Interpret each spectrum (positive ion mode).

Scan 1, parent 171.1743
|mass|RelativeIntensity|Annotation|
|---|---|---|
|69.0705|100|C5H9+ (C6H14O lost)|
|89.0712|90||
|83.0859|72|C6H11+ (C5H12O lost)|
|72.0449|68||
|55.0550|58|C4H7+ (C7H16O lost)|
|97.1015|50|C7H13+ (C4H10O lost)|
|57.0706|22|C4H9+ (C7H14O lost)|
|81.0702|15|C6H9+ (C5H14O lost)|
|71.0861|14|C5H11+ (C6H12O lost)|
|111.1168|12|C8H15+ (C3H8O lost)|
|125.0596|12||
|97.0652|11||
|107.0855|11||
|73.0290|11||
Assignment: C11H23O+; most likely C11H22O as [M+H]+. No structure assigned. RT = 2 s

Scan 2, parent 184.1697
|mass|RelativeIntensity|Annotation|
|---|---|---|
|69.0705|100|C5H9+ (C6H13NO lost)|
|83.0859|39|C6H11+ (C5H11NO lost)|
|55.0549|11|C4H7+ (C7H15NO lost)|
|57.0705|9|C4H9+ (C7H13NO lost)|
|89.1035|4||
Assignment: Composition C11H22NO+; not identified further. RT = 7 s

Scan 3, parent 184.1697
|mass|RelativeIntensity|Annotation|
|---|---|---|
|69.0704|100|C5H9+ (C6H13NO lost)|
|83.0858|41|C6H11+ (C5H11NO lost)|
|55.0549|14|C4H7+ (C7H15NO lost)|
|57.0705|8|C4H9+ (C7H13NO lost)|
|124.1436|4||
|80.0002|4||
Assignment: Composition C11H22NO+; not identified further. RT = 10 s

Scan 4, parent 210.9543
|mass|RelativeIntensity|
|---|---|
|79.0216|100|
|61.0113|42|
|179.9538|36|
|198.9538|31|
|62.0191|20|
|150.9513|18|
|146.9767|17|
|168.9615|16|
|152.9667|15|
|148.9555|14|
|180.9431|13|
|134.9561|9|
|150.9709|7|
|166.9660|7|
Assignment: No confident match or formula. RT = 19 s

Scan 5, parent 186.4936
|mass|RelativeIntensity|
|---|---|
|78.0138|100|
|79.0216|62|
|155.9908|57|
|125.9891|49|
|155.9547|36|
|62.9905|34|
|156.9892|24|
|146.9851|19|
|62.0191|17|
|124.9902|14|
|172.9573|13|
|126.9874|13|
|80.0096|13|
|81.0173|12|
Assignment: No annotation. RT = 19 s

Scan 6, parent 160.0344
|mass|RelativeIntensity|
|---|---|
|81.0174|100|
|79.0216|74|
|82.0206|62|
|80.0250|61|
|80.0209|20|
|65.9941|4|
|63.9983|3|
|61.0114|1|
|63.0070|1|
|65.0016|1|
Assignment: No confident match or formula. RT = 22 s

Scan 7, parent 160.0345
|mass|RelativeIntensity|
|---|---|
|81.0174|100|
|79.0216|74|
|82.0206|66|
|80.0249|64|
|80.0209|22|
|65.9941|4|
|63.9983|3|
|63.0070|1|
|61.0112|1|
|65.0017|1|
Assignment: Not annotated. RT = 24 s

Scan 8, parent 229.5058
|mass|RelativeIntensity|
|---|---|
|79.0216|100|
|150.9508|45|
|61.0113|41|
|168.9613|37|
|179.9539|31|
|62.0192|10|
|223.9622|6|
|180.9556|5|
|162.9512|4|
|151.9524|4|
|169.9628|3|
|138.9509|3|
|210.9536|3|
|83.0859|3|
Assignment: No annotation. RT = 26 s

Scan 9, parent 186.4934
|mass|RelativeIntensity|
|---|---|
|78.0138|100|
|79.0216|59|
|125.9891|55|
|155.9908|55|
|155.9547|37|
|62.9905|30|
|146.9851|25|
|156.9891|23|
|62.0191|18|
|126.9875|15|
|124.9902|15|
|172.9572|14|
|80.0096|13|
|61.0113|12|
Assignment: Not annotated. RT = 30 s

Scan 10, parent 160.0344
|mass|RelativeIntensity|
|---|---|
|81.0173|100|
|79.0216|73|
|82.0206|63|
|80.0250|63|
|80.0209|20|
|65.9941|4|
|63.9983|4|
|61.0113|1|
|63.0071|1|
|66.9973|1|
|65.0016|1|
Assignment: Unknown. RT = 32 s

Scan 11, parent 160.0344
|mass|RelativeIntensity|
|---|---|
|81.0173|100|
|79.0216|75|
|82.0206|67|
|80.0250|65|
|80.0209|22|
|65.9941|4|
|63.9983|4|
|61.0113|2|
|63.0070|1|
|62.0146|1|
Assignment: Unassigned. RT = 35 s

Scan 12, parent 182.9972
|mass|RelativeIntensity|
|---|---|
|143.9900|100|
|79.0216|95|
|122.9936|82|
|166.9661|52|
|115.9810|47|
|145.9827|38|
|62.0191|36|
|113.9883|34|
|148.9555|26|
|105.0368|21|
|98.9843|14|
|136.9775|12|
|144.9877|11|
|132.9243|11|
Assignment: Unknown. RT = 36 s

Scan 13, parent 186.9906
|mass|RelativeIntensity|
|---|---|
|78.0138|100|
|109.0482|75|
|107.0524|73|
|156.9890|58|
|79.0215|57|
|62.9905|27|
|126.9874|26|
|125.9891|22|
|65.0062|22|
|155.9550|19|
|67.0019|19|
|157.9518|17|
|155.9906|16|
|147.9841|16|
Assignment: Unassigned. RT = 37 s

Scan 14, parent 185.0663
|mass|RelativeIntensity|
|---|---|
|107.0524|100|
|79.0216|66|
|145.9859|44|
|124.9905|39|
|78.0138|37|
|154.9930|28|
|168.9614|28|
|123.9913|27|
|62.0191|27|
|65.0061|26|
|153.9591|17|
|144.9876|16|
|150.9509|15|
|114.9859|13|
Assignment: Not annotated. RT = 37 s

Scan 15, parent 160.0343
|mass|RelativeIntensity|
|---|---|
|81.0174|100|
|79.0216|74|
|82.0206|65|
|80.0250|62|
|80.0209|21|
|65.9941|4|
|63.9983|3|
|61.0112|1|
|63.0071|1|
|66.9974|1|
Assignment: Unassigned. RT = 37 s

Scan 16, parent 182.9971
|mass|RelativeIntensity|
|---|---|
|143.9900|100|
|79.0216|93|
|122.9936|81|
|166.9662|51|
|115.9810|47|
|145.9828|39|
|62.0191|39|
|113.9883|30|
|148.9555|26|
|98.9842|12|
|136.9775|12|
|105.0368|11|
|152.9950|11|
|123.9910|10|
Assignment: Unassigned. RT = 38 s

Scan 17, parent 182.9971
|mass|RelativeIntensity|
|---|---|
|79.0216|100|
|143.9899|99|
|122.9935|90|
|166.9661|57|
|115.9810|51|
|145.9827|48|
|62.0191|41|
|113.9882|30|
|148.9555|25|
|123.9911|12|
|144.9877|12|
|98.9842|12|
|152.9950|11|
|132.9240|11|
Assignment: No confident match or formula. RT = 43 s

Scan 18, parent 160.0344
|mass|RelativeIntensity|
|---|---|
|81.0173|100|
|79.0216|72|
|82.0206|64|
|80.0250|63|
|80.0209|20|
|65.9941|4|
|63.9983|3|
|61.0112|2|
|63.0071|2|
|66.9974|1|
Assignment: Unknown. RT = 48 s

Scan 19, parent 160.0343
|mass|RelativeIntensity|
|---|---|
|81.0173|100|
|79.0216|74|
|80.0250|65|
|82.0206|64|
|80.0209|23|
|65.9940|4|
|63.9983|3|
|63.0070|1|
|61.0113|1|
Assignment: No annotation. RT = 50 s

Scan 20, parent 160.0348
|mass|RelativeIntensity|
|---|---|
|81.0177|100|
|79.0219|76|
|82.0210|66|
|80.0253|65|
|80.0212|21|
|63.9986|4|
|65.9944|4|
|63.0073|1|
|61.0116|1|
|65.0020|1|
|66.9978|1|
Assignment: No annotation. RT = 53 s

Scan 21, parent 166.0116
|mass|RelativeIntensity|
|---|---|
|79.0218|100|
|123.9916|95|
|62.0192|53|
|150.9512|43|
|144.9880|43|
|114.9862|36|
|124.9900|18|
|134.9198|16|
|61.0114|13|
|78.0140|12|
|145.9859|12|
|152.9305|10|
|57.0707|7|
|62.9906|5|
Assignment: Not annotated. RT = 54 s

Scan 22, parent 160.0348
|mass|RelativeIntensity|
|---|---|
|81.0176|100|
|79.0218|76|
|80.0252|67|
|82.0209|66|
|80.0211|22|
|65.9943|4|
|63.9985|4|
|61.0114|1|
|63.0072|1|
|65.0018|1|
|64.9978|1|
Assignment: No annotation. RT = 55 s

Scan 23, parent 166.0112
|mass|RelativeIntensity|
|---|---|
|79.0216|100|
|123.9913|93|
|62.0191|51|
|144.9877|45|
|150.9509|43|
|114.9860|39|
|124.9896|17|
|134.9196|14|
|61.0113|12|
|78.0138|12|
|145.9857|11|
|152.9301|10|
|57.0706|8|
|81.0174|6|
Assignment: No confident match or formula. RT = 57 s

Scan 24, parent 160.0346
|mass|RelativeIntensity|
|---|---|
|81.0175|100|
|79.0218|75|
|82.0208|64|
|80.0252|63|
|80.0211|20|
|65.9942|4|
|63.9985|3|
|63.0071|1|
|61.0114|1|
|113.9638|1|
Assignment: No annotation. RT = 58 s

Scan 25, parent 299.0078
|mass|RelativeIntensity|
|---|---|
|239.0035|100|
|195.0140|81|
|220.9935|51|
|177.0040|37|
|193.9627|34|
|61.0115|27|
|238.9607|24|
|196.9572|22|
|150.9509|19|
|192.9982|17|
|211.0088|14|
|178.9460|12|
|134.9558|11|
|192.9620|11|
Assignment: No confident match or formula. RT = 58 s

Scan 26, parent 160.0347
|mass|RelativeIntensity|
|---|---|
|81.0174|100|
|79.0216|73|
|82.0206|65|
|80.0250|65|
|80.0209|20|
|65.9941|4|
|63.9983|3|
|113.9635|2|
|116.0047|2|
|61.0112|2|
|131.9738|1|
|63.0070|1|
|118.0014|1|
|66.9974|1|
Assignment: Unassigned. RT = 60 s

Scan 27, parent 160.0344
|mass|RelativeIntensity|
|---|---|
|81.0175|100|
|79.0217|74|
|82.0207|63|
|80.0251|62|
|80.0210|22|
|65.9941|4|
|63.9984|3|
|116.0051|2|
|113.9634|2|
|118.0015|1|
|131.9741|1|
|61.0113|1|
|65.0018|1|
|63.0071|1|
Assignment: Unknown. RT = 63 s

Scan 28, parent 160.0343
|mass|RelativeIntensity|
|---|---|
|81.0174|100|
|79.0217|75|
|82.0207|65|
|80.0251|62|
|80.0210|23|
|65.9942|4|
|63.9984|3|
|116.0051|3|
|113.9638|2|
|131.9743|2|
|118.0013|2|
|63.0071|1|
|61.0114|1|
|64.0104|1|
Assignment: Unassigned. RT = 65 s

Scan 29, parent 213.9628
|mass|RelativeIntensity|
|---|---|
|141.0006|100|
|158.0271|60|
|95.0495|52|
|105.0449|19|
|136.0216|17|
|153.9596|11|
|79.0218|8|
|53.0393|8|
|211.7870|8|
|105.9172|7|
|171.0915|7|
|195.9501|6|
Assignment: Unknown. RT = 68 s

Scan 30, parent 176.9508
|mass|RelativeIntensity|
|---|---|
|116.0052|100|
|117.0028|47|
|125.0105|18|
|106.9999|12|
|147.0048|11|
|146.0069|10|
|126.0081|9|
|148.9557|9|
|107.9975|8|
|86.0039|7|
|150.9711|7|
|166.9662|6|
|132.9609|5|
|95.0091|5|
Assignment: Not annotated. RT = 75 s

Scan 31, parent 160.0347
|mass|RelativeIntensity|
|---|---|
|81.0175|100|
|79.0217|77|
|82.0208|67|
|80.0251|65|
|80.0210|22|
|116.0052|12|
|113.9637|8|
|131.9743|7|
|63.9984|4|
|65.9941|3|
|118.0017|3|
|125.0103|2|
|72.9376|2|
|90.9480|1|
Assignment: Not annotated. RT = 76 s

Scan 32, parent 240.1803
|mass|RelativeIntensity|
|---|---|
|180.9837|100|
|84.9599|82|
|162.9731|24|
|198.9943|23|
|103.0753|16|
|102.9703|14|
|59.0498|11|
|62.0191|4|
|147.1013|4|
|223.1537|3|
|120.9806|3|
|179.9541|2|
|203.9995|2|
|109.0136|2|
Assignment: Unassigned. RT = 77 s

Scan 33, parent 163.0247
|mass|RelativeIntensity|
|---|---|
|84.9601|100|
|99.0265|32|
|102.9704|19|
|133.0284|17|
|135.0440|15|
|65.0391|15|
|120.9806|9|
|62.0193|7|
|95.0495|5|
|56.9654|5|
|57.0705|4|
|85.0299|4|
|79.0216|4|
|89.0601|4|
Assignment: Unassigned. RT = 86 s

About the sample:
Mass spectrometer: LTQ Orbitrap
Study design: A library of pure natural compounds isolated from plants by a company, run as standards for MS/MS spectral reference. No biological comparison is designed.
Preparation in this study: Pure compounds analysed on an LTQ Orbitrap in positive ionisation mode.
Method: LTQ Orbitrap, positive mode
Run type: standard
Material: pure plant-derived natural compound
Data set: MSMS-Chooser-[PF021361-STds]
Accession: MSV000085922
